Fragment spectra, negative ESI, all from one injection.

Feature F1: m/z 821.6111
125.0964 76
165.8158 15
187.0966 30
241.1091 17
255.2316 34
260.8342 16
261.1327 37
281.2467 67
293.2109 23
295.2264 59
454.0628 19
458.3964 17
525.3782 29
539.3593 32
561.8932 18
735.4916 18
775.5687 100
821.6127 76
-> Composition C48H85O10-; not identified further. Estimated probability 0.91. Retention 4.8 min. Energy setting: 35.
Annotated peaks: 821.6127 = precursor; 775.5687 = C46H79O9- (C2H6O lost); 525.3782 = C30H53O7-; 295.2264 = C18H31O3-; 293.2109 = C18H29O3-; 281.2467 = C18H33O2-; 261.1327 = C12H21O6-; 255.2316 = C16H31O2-; 187.0966 = C9H15O4-; 125.0964 = C8H13O-

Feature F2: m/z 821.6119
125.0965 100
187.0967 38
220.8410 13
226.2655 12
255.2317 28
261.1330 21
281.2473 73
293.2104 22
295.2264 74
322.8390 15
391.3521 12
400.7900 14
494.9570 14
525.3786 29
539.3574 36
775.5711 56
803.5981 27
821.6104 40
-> Composition C48H85O10-; not identified further. Estimated probability 0.91. Retention 4.8 min. Energy setting: 35.
Annotated peaks: 821.6104 = precursor; 803.5981 = C48H83O9- (H2O lost); 775.5711 = C46H79O9- (C2H6O lost); 539.3574 = C30H51O8-; 295.2264 = C18H31O3-; 293.2104 = C18H29O3-; 281.2473 = C18H33O2-; 261.1330 = C12H21O6-; 255.2317 = C16H31O2-; 187.0967 = C9H15O4-; 125.0965 = C8H13O-

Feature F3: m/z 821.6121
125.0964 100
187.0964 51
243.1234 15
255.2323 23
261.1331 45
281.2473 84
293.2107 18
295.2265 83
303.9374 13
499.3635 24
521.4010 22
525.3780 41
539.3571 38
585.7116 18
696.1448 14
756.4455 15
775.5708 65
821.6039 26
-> Composition C48H85O10-; not identified further. Estimated probability 0.91. Retention 4.9 min. Energy setting: 35.
Annotated peaks: 821.6039 = precursor; 775.5708 = C46H79O9- (C2H6O lost); 539.3571 = C30H51O8-; 525.3780 = C30H53O7-; 295.2265 = C18H31O3-; 293.2107 = C18H29O3-; 281.2473 = C18H33O2-; 261.1331 = C12H21O6-; 255.2323 = C16H31O2-; 243.1234 = C12H19O5-; 187.0964 = C9H15O4-; 125.0964 = C8H13O-

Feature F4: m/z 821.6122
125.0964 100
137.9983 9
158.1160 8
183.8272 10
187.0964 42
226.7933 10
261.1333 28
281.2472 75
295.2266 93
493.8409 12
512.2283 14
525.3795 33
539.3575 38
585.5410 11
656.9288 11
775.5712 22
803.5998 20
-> Composition C48H85O10-; not identified further. Estimated probability 0.91. Retention 5.0 min. Energy setting: 35.
Annotated peaks: 803.5998 = C48H83O9- (H2O lost); 775.5712 = C46H79O9- (C2H6O lost); 539.3575 = C30H51O8-; 295.2266 = C18H31O3-; 281.2472 = C18H33O2-; 261.1333 = C12H21O6-; 187.0964 = C9H15O4-; 125.0964 = C8H13O-

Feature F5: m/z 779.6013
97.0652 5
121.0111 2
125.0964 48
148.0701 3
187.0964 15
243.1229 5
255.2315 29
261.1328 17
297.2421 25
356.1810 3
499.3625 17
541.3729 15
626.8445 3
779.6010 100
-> Likely formula C46H84O9 ([M-H]-, ion C46H83O9-). Estimated probability 0.98. Retention 5.0 min. Energy setting: 35.
Annotated peaks: 779.6010 = precursor; 541.3729 = C30H53O8-; 499.3625 = C28H51O7-; 297.2421 = C18H33O3-; 261.1328 = C12H21O6-; 255.2315 = C16H31O2-; 243.1229 = C12H19O5-; 187.0964 = C9H15O4-; 125.0964 = C8H13O-; 97.0652 = C6H9O-

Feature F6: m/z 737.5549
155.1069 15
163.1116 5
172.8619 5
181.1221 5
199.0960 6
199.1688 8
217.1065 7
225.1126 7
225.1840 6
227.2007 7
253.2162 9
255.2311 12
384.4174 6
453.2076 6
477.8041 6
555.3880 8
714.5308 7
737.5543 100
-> Ion formula probably C43H77O9-. Estimated probability 0.55. Retention 5.0 min. Energy setting: 35.
Annotated peaks: 737.5543 = precursor; 555.3880 = C31H55O8-; 255.2311 = C16H31O2-; 253.2162 = C16H29O2-; 227.2007 = C14H27O2-; 225.1840 = C14H25O2-; 225.1126 = C12H17O4-; 217.1065 = C10H17O5-; 199.1688 = C12H23O2-; 199.0960 = C10H15O4-; 181.1221 = C11H17O2-; 163.1116 = C11H15O-; 155.1069 = C9H15O2-

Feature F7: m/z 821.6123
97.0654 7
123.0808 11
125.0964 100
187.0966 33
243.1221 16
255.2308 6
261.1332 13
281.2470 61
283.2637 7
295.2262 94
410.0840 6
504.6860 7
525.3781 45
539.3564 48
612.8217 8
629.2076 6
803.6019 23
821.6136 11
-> Composition C48H85O10-; not identified further. Estimated probability 0.91. Retention 5.0 min. Energy setting: 35.
Annotated peaks: 821.6136 = precursor; 803.6019 = C48H83O9- (H2O lost); 539.3564 = C30H51O8-; 525.3781 = C30H53O7-; 295.2262 = C18H31O3-; 281.2470 = C18H33O2-; 261.1332 = C12H21O6-; 255.2308 = C16H31O2-; 243.1221 = C12H19O5-; 187.0966 = C9H15O4-; 125.0964 = C8H13O-; 123.0808 = C8H11O-; 97.0654 = C6H9O-

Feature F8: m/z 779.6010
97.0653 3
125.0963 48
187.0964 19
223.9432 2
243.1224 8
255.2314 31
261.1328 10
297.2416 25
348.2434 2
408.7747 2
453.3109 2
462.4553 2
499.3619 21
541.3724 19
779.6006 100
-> Likely formula C46H84O9 ([M-H]-, ion C46H83O9-). Estimated probability 0.98. Retention 5.0 min. Energy setting: 35.
Annotated peaks: 779.6006 = precursor; 541.3724 = C30H53O8-; 499.3619 = C28H51O7-; 297.2416 = C18H33O3-; 261.1328 = C12H21O6-; 255.2314 = C16H31O2-; 243.1224 = C12H19O5-; 187.0964 = C9H15O4-; 125.0963 = C8H13O-; 97.0653 = C6H9O-

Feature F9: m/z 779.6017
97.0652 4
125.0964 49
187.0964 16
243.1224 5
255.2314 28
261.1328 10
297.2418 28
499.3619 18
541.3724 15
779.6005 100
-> Likely formula C46H84O9 ([M-H]-, ion C46H83O9-). Estimated probability 0.98. Retention 5.1 min. Energy setting: 35.
Annotated peaks: 779.6005 = precursor; 541.3724 = C30H53O8-; 499.3619 = C28H51O7-; 297.2418 = C18H33O3-; 261.1328 = C12H21O6-; 255.2314 = C16H31O2-; 243.1224 = C12H19O5-; 187.0964 = C9H15O4-; 125.0964 = C8H13O-; 97.0652 = C6H9O-

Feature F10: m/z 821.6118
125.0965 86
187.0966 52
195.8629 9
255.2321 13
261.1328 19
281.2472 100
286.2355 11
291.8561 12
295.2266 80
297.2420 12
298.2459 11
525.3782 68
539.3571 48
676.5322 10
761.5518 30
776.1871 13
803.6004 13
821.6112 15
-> Composition C48H85O10-; not identified further. Estimated probability 0.91. Retention 5.1 min. Energy setting: 35.
Annotated peaks: 821.6112 = precursor; 803.6004 = C48H83O9- (H2O lost); 761.5518 = C45H77O9- (C3H8O lost); 539.3571 = C30H51O8-; 525.3782 = C30H53O7-; 297.2420 = C18H33O3-; 295.2266 = C18H31O3-; 281.2472 = C18H33O2-; 261.1328 = C12H21O6-; 255.2321 = C16H31O2-; 187.0966 = C9H15O4-; 125.0965 = C8H13O-

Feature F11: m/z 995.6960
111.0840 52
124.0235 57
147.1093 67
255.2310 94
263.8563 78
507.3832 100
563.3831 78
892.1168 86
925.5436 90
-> Unknown. Retention 5.1 min. Energy setting: 35.

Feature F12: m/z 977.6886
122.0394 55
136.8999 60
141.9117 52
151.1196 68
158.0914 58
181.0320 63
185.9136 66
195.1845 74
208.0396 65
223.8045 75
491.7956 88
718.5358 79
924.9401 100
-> No confident match or formula. Retention 5.2 min. Energy setting: 35.

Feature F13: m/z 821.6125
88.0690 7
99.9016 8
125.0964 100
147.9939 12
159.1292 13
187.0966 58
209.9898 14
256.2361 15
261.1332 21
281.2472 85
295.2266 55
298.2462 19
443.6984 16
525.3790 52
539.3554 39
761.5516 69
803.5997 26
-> Composition C48H85O10-; not identified further. Estimated probability 0.91. Retention 5.2 min. Energy setting: 35.
Annotated peaks: 803.5997 = C48H83O9- (H2O lost); 761.5516 = C45H77O9- (C3H8O lost); 539.3554 = C30H51O8-; 295.2266 = C18H31O3-; 281.2472 = C18H33O2-; 261.1332 = C12H21O6-; 187.0966 = C9H15O4-; 125.0964 = C8H13O-

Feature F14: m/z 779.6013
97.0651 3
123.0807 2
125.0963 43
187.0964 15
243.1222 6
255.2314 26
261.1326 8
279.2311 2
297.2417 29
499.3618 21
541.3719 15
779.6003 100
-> Likely formula C46H84O9 ([M-H]-, ion C46H83O9-). Estimated probability 0.98. Retention 5.2 min. Energy setting: 35.
Annotated peaks: 779.6003 = precursor; 541.3719 = C30H53O8-; 499.3618 = C28H51O7-; 297.2417 = C18H33O3-; 279.2311 = C18H31O2-; 261.1326 = C12H21O6-; 255.2314 = C16H31O2-; 243.1222 = C12H19O5-; 187.0964 = C9H15O4-; 125.0963 = C8H13O-; 123.0807 = C8H11O-; 97.0651 = C6H9O-

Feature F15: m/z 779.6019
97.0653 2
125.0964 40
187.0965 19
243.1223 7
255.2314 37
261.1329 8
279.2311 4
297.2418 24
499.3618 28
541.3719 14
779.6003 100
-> Likely formula C46H84O9 ([M-H]-, ion C46H83O9-). Estimated probability 0.98. Retention 5.2 min. Energy setting: 35.
Annotated peaks: 779.6003 = precursor; 541.3719 = C30H53O8-; 499.3618 = C28H51O7-; 297.2418 = C18H33O3-; 279.2311 = C18H31O2-; 261.1329 = C12H21O6-; 255.2314 = C16H31O2-; 243.1223 = C12H19O5-; 187.0965 = C9H15O4-; 125.0964 = C8H13O-; 97.0653 = C6H9O-

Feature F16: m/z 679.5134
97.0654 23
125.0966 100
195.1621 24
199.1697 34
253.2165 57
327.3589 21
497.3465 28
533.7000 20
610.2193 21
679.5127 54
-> Composition C40H71O8-; not identified further. Estimated probability 0.95. Retention 5.3 min. Energy setting: 35.
Annotated peaks: 679.5127 = precursor; 497.3465 = C28H49O7-; 253.2165 = C16H29O2-; 199.1697 = C12H23O2-; 125.0966 = C8H13O-; 97.0654 = C6H9O-

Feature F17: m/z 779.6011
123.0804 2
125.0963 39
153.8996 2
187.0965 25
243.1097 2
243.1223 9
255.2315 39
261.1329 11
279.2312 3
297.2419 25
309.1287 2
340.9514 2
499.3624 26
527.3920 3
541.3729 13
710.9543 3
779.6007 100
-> Likely formula C46H84O9 ([M-H]-, ion C46H83O9-). Estimated probability 0.98. Retention 5.3 min. Energy setting: 35.
Annotated peaks: 779.6007 = precursor; 541.3729 = C30H53O8-; 527.3920 = C30H55O7-; 499.3624 = C28H51O7-; 297.2419 = C18H33O3-; 279.2312 = C18H31O2-; 261.1329 = C12H21O6-; 255.2315 = C16H31O2-; 243.1223 = C12H19O5-; 187.0965 = C9H15O4-; 125.0963 = C8H13O-; 123.0804 = C8H11O-

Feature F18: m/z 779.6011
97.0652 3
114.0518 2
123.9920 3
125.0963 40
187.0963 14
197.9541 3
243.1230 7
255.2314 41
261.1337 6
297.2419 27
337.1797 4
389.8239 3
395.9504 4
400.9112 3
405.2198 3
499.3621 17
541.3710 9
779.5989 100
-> Likely formula C46H84O9 ([M-H]-, ion C46H83O9-). Estimated probability 0.97. Retention 5.3 min. Energy setting: 35.
Annotated peaks: 779.5989 = precursor; 541.3710 = C30H53O8-; 499.3621 = C28H51O7-; 337.1797 = C22H25O3-; 297.2419 = C18H33O3-; 261.1337 = C12H21O6-; 255.2314 = C16H31O2-; 243.1230 = C12H19O5-; 187.0963 = C9H15O4-; 125.0963 = C8H13O-; 97.0652 = C6H9O-

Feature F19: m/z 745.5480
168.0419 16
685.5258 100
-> Composition C40H78N2O8P-; not identified further. Likely class: Sphingolipids. Estimated probability 0.99. Retention 5.4 min. Energy setting: 35.
Annotated peaks: 685.5258 = C38H74N2O6P- (C2H4O2 lost); 168.0419 = C4H11NO4P-

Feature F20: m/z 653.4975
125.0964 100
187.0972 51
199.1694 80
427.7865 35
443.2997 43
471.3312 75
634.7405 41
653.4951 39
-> Ion formula probably C38H69O8-. Estimated probability 0.65. Retention 5.4 min. Energy setting: 35.
Annotated peaks: 653.4951 = precursor; 471.3312 = C26H47O7-; 443.2997 = C24H43O7-; 199.1694 = C12H23O2-; 187.0972 = C9H15O4-; 125.0964 = C8H13O-

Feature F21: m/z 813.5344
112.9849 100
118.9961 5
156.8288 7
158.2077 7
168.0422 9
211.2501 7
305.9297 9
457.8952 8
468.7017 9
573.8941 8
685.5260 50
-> Composition C41H79N2NaO10P-; not identified further. Another ion of the same compound would help confirm this. Estimated probability 0.97. Retention 5.5 min. Energy setting: 35.
Annotated peaks: 685.5260 = C38H74N2O6P-; 118.9961 = CH4NaO5-; 112.9849 = C2H2NaO4-

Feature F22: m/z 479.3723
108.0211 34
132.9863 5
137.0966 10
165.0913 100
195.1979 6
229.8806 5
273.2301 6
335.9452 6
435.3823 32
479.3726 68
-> Likely formula C29H52O5 ([M-H]-, ion C29H51O5-). Estimated probability 0.98. Retention 5.5 min. Energy setting: 35.
Annotated peaks: 479.3726 = precursor; 435.3823 = C28H51O3- (CO2 lost); 165.0913 = C10H13O2-; 137.0966 = C9H13O-; 108.0211 = C6H4O2-•

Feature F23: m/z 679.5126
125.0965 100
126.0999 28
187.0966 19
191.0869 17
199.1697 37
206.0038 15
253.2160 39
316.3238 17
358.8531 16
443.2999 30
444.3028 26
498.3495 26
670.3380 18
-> Composition C40H71O8-; not identified further. Estimated probability 0.91. Retention 5.5 min. Energy setting: 35.
Annotated peaks: 443.2999 = C24H43O7-; 253.2160 = C16H29O2-; 199.1697 = C12H23O2-; 187.0966 = C9H15O4-; 125.0965 = C8H13O-

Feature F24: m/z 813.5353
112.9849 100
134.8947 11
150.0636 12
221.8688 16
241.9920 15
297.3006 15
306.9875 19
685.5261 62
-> Composition C41H79N2NaO10P-; not identified further. Another ion of the same compound would help confirm this. Estimated probability 0.97. Retention 5.5 min. Energy setting: 35.
Annotated peaks: 685.5261 = C38H74N2O6P-; 112.9849 = C2H2NaO4-

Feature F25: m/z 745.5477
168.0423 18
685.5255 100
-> Lipid SM 34:2;O2 (C39H77N2O6P, [M+HCOO]-); chains and positions are not fixed. Estimated probability 0.98. Retention 5.5 min. Energy setting: 35.
Annotated peaks: 685.5255 = C38H74N2O6P- (C2H4O2 lost); 168.0423 = C4H11NO4P-

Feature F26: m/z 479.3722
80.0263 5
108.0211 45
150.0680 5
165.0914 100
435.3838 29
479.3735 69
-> Likely formula C29H52O5 ([M-H]-, ion C29H51O5-). Estimated probability 0.98. Retention 5.6 min. Energy setting: 35.
Annotated peaks: 479.3735 = precursor; 165.0914 = C10H13O2-; 108.0211 = C6H4O2-•

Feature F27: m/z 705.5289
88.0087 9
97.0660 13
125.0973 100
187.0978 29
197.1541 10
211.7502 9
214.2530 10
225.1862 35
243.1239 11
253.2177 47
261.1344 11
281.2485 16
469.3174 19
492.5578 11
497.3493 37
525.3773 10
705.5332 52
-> Not annotated. Retention 5.6 min. Energy setting: 35.

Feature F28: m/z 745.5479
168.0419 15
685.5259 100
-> Lipid SM 34:2;O2 (C39H77N2O6P, [M+HCOO]-); chains and positions are not fixed. Estimated probability 0.98. Retention 5.6 min. Energy setting: 35.
Annotated peaks: 685.5259 = C38H74N2O6P- (C2H4O2 lost); 168.0419 = C4H11NO4P-

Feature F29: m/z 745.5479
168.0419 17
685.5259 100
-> [M+HCOO]- of SM 34:2;O2, C39H77N2O6P (rule-based lipid annotation). Sum composition; the individual chains are not resolved. Retention 5.6 min. Energy setting: 35.
Annotated peaks: 685.5259 = C38H74N2O6P- (C2H4O2 lost); 168.0419 = C4H11NO4P-

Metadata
Organism: Homo sapiens
Instrument: Obitrap ID-X Tribrid
Method: HILIC, negative ESI, metabolomics
Material: tibial bone
Decomposition stage: Fresh
Time: 2-10 days (fresh, pre-placement)
Clinical group: deceased body donor
Dataset: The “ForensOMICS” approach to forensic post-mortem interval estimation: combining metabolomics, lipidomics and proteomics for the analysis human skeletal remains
